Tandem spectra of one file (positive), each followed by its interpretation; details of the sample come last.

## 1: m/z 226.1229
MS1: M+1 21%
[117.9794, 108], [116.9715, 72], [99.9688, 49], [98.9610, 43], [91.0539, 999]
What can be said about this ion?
The ion is C15H16NO+. Likely class: Benzene and substituted derivatives. Retention time: 8.9 min. Collision energy 35.

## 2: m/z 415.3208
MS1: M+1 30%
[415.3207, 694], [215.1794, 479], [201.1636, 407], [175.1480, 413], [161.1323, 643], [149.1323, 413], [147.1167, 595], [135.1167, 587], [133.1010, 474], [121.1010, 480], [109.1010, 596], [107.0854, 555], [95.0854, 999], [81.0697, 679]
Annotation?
Fragment formulas: 161.1323 C12H17+, 147.1167 C11H15+, 135.1167 C10H15+, 109.1010 C8H13+, 95.0854 C7H11+, 81.0697 C6H9+. The ion is C27H43O3+. Likely class: Steroids and steroid derivatives. Retention time: 8.7 min. Collision energy 35.

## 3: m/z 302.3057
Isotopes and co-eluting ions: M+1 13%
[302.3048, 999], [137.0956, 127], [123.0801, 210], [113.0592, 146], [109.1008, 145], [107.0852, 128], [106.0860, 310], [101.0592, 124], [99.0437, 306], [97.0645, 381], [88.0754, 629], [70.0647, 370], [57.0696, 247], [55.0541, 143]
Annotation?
The ion is C18H40NO2+. Retention time: 8.8 min. Collision energy 35.

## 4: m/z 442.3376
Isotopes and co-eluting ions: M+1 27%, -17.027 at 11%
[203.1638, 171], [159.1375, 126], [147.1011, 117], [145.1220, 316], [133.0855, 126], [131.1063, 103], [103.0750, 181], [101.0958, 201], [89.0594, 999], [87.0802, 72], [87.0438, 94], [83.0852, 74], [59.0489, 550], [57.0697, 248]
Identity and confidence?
Likely formula C21H44O8 ([M+NH4]+, ion C21H48NO8+). Likely class: Organooxygen compounds. Retention time: 8.7 min. Collision energy 35.
Ranked candidates for C21H44O8 [M+NH4]+: 0.07 CCCCOCCOCCOCCOCCOCCOCCOCCOCCC (in silico); 0.05 CCCCOCCOCCOCCOCCOCCOCCOCCOC(C)C; 0.88 something else

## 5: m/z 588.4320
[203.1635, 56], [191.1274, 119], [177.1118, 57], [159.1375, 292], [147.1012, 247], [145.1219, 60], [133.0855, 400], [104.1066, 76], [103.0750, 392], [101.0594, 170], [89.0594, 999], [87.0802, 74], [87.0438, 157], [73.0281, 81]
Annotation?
Likely formula C28H58O11 ([M+NH4]+, ion C28H62NO11+). Likely class: Organooxygen compounds. Retention time: 9.0 min. Collision energy 35.
Ranked candidates for C28H58O11 [M+NH4]+: 0.10 CCC(C)COCCOCCOCCOCCOCCOCCOCCOCCOCCOCCOC(C)C; 0.05 CCCCOCCOCCOCCOCCOCCOCCOCCOCCOCCOCCOCCCC; 0.85 something else

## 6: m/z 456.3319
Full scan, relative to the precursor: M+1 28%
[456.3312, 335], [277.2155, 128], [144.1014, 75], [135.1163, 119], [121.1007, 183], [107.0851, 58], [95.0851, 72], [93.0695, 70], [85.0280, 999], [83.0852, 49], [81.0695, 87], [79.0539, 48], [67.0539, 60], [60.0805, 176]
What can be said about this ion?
CAR 18:2;O2, C25H45NO6, [M+H]+; acylcarnitine by its class-specific fragments. Retention time: 8.4 min. Collision energy 35.

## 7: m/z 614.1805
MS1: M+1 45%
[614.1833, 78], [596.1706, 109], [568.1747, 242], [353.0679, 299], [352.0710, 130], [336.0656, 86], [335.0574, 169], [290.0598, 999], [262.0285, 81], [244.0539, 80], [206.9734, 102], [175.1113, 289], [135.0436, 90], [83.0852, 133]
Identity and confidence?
Fragments: 596.1706 C24H25F3N7O8+, 568.1747 C23H25F3N7O7+, 135.0436 C8H7O2+, 83.0852 C6H11+. Ion C24H27F3N7O9+; neutral C24H26F3N7O9, RDBE 14; structure open. Retention time: 8.6 min. Collision energy 35.

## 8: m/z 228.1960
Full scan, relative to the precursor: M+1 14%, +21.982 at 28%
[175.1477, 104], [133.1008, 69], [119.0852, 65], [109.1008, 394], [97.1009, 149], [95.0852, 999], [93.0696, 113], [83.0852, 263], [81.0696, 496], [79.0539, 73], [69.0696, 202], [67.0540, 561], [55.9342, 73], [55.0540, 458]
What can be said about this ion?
The ion is C13H26NO2+. Retention time: 8.7 min. Collision energy 35.

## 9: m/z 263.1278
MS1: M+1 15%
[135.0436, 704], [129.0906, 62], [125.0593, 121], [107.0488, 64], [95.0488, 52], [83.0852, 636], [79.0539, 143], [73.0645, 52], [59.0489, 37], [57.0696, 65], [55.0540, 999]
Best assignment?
Assigned ions: 135.0436 C8H7O2+, 125.0593 C7H9O2+, 83.0852 C6H11+, 79.0539 C6H7+, 57.0696 C4H9+, 55.0540 C4H7+. The ion is C15H19O4+. Retention time: 8.6 min. Collision energy 35.

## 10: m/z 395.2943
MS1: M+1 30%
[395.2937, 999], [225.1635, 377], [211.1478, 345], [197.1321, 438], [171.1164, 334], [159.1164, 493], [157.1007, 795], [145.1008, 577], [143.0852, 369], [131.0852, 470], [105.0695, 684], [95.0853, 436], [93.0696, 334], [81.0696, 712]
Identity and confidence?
The ion is C27H39O2+. Likely class: Steroids and steroid derivatives. Retention time: 8.6 min. Collision energy 35.

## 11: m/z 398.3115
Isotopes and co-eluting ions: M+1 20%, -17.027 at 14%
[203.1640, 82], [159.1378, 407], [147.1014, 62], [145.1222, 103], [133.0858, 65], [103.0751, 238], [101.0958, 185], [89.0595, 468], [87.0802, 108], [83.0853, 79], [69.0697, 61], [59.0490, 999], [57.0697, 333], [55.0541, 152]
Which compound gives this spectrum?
Likely formula C19H40O7 ([M+NH4]+, ion C19H44NO7+). Likely class: Organooxygen compounds. Retention time: 8.7 min. Collision energy 35.
Ranked candidates for C19H40O7 [M+NH4]+: 0.11 CCCCOCCOCCOCCOCCOCCOCCOCCC; 0.89 something else

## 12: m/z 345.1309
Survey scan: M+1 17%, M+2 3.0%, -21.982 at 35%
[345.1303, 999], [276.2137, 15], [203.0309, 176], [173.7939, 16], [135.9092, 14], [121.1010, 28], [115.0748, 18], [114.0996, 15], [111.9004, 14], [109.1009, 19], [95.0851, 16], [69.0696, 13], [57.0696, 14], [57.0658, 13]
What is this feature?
Likely formula C17H22O6 ([M+Na]+, ion C17H22NaO6+). Likely class: Benzene and substituted derivatives. This ion alone may not settle the call. Retention time: 8.8 min. Collision energy 35.

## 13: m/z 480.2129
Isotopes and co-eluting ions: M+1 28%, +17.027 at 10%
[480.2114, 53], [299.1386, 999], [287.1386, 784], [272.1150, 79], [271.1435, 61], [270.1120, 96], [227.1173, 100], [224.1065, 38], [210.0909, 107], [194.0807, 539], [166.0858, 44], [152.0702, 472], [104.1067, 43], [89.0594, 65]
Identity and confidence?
Likely formula C26H29N3O6 ([M+H]+, ion C26H30N3O6+). Likely class: Tetrapyrroles and derivatives. Retention time: 8.9 min. Collision energy 35.
Ranked candidates for C26H29N3O6 [M+H]+: 0.15 C=CC1=C(C)C(=O)NC1=Cc1[nH]c(Cc2[nH]c(C=O)c(C)c2CCC(=O)O)c(CCC(=O)O)c1C; 0.15 C=CC1=C(C)C(=Cc2[nH]c(Cc3[nH]c(C=O)c(C)c3CCC(=O)O)c(CCC(=O)O)c2C)NC1=O; 0.70 something else

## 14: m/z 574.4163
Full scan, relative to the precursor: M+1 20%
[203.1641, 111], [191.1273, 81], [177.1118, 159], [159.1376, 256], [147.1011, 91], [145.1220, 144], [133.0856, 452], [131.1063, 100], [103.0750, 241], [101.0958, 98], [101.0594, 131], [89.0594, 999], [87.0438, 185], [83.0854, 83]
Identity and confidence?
Likely formula C27H56O11 ([M+NH4]+, ion C27H60NO11+). Likely class: Organooxygen compounds. Retention time: 8.7 min. Collision energy 35.

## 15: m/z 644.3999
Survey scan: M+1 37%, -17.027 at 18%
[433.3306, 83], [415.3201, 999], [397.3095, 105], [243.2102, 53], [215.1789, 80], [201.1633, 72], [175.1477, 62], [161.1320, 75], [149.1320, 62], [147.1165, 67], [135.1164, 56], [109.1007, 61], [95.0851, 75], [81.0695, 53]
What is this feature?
Likely formula C33H54O11 ([M+NH4]+, ion C33H58NO11+). Likely class: Steroids and steroid derivatives. Retention time: 8.7 min. Collision energy 35.

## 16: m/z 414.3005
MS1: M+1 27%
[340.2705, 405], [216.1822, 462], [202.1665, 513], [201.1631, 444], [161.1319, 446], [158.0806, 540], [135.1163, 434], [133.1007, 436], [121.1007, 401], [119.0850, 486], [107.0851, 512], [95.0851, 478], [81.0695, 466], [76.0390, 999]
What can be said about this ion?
The ion is C26H40NO3+. Likely class: Steroids and steroid derivatives. Possibly formed in the source. Retention time: 8.8 min. Collision energy 35.

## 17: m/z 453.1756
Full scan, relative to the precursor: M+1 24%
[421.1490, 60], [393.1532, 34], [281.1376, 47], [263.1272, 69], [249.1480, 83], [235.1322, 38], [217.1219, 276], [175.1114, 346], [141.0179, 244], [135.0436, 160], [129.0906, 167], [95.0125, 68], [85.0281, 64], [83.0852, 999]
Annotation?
Assigned ions: 175.1114 C12H15O+, 83.0852 C6H11+. The ion is C22H29O10+. Likely class: Benzene and substituted derivatives. Retention time: 8.6 min. Collision energy 35.

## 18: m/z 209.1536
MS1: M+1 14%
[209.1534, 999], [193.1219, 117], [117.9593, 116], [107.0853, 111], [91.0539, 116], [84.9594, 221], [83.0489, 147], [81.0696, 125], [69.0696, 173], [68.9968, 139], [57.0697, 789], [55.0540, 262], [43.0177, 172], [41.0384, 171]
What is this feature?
The ion is C13H21O2+. Retention time: 9.0 min. Collision energy 35.

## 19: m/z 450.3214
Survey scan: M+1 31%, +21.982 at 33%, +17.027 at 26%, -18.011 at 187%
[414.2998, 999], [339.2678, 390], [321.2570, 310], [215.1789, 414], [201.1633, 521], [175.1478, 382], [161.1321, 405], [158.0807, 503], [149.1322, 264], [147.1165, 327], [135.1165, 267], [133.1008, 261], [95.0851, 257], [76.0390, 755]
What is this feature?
Putatively Glycoursodeoxycholic acid (C26H43NO5, [M+H]+): CC(CCC(=O)NCC(=O)O)C1CCC2C3C(O)CC4CC(O)CCC4(C)C3CCC12C. Belongs to Steroids and steroid derivatives. Retention time: 8.8 min. Collision energy 35.

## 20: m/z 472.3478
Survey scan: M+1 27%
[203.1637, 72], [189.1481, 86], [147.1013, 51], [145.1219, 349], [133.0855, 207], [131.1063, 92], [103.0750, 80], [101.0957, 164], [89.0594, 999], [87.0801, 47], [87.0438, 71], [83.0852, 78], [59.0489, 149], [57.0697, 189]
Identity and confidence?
Main product ions: 145.1219 C8H17O2+, 133.0855 C6H13O3+, 89.0594 C4H9O2+, 57.0697 C4H9+. Likely formula C22H46O9 ([M+NH4]+, ion C22H50NO9+). Likely class: Organooxygen compounds. Retention time: 8.4 min. Collision energy 35.

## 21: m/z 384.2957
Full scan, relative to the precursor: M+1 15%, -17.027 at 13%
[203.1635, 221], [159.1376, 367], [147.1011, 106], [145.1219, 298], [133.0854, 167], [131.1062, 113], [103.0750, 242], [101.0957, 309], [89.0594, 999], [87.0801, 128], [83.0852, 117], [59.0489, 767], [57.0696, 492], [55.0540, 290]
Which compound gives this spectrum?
Likely formula C18H38O7 ([M+NH4]+, ion C18H42NO7+). Likely class: Organooxygen compounds. Retention time: 8.4 min. Collision energy 35.
Ranked candidates for C18H38O7 [M+NH4]+: 0.07 CCCCOCCCOCCOCCOCCOCCOCCOC (in silico); 0.06 CCCCCOCCOCCOCCOCCOCCOCCOC; 0.87 something else

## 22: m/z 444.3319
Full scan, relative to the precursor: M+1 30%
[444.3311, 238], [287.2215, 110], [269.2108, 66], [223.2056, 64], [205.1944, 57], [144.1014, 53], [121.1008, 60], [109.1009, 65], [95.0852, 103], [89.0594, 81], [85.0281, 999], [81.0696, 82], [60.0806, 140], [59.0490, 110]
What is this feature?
CAR 17:1;O2, C24H45NO6, [M+H]+; acylcarnitine by its class-specific fragments. Retention time: 8.7 min. Collision energy 35.

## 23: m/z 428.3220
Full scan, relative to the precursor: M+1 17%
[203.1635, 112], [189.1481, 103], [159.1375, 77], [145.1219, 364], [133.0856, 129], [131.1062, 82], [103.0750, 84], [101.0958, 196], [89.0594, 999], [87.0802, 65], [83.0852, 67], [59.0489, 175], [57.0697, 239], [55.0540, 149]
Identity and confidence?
Fragments: 145.1219 C8H17O2+, 101.0958 C6H13O+, 89.0594 C4H9O2+, 57.0697 C4H9+. Likely formula C20H42O8 ([M+NH4]+, ion C20H46NO8+). Likely class: Organooxygen compounds. Retention time: 8.4 min. Collision energy 35.

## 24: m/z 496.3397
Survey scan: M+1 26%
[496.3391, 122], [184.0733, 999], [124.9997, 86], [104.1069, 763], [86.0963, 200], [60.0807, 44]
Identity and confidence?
Fragment formulas: 184.0733 C5H15NO4P+, 124.9997 C2H6O4P+, 104.1069 C5H14NO+, 86.0963 C5H12N+. [M+H]+ of LPC 16:0, C24H50NO7P (rule-based lipid annotation). The spectrum gives chain length, not branching or attachment site. Retention time: 8.8 min. Collision energy 35.

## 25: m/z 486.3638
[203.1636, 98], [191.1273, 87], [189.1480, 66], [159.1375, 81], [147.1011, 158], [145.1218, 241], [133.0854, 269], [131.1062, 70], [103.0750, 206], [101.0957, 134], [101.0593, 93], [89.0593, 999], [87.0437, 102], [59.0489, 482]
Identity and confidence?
Likely formula C23H48O9 ([M+NH4]+, ion C23H52NO9+). Likely class: Organooxygen compounds. Retention time: 8.7 min. Collision energy 35.

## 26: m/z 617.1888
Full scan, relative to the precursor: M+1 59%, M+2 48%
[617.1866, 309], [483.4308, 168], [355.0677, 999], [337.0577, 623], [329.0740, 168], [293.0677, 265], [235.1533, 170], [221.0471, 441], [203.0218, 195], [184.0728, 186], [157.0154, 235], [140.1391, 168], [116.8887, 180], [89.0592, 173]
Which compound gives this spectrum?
No confident match or formula. Retention time: 8.6 min. Collision energy 35.

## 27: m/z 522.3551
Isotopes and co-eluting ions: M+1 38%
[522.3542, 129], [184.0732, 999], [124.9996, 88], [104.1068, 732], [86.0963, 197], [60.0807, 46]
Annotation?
Lipid: LPC 18:1 (C26H52NO7P, [M+H]+). Retention time: 8.5 min. Collision energy 35.

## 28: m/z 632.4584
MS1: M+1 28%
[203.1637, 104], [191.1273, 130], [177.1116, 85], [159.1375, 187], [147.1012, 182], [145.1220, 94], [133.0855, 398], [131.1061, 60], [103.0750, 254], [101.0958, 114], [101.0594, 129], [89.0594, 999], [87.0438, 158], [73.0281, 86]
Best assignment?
Peaks explained: 159.1375 C9H19O2+, 133.0855 C6H13O3+, 103.0750 C5H11O2+, 89.0594 C4H9O2+. Likely formula C30H62O12 ([M+NH4]+, ion C30H66NO12+). Likely class: Organooxygen compounds. Retention time: 9.0 min. Collision energy 35.

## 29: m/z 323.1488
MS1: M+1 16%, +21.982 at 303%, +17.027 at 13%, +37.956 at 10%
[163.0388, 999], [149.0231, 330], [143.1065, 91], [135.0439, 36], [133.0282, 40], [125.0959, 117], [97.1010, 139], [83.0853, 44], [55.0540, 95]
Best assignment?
Fragment formulas: 163.0388 C9H7O3+, 149.0231 C8H5O3+, 143.1065 C8H15O2+, 125.0959 C8H13O+, 97.1010 C7H13+, 55.0540 C4H7+. Likely formula C17H22O6 ([M+H]+, ion C17H23O6+). Likely class: Benzene and substituted derivatives. Retention time: 8.9 min. Collision energy 35.

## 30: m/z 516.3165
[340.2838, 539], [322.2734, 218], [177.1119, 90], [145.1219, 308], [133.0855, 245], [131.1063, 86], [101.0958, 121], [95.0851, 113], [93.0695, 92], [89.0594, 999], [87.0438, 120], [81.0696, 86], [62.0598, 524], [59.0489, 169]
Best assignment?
The ion is C26H46NO9+. Retention time: 8.5 min. Collision energy 35.

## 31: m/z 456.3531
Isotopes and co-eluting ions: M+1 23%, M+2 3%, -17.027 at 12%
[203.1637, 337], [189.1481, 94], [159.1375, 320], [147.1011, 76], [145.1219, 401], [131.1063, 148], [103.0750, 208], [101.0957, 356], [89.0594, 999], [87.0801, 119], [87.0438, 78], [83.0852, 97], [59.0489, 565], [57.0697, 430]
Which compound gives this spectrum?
Likely formula C22H46O8 ([M+NH4]+, ion C22H50NO8+). Likely class: Organooxygen compounds. Retention time: 9.0 min. Collision energy 35.

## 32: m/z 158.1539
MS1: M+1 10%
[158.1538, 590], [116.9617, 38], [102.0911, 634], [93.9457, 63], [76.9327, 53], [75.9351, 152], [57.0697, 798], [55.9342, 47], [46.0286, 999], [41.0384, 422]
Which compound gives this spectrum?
Likely formula C9H19NO ([M+H]+, ion C9H20NO+). Likely class: Carboxylic acids and derivatives. Retention time: 8.7 min. Collision energy 35.

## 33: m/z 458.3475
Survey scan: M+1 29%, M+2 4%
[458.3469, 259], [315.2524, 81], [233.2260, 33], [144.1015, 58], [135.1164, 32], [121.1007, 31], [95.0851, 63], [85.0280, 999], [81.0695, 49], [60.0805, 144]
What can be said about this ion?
Peaks explained: 315.2524 C18H35O4+, 144.1015 C7H14NO2+, 95.0851 C7H11+, 85.0280 C4H5O2+, 81.0695 C6H9+, 60.0805 C3H10N+. acylcarnitine; CAR 18:1;O2; C25H47NO6; [M+H]+. Retention time: 8.5 min. Collision energy 35.

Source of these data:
Organism or sample type: Homo sapiens
Instrument: Thermo Orbitrap Fusion Lumos Tribrid
Time: day 28 after CAR T infusion
Method: reversed-phase positive
Material: bone marrow serum
Treatment: CD19 CAR T cell therapy
Clinical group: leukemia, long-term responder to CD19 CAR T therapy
Sample metadata: outcome: Long-term responders
Data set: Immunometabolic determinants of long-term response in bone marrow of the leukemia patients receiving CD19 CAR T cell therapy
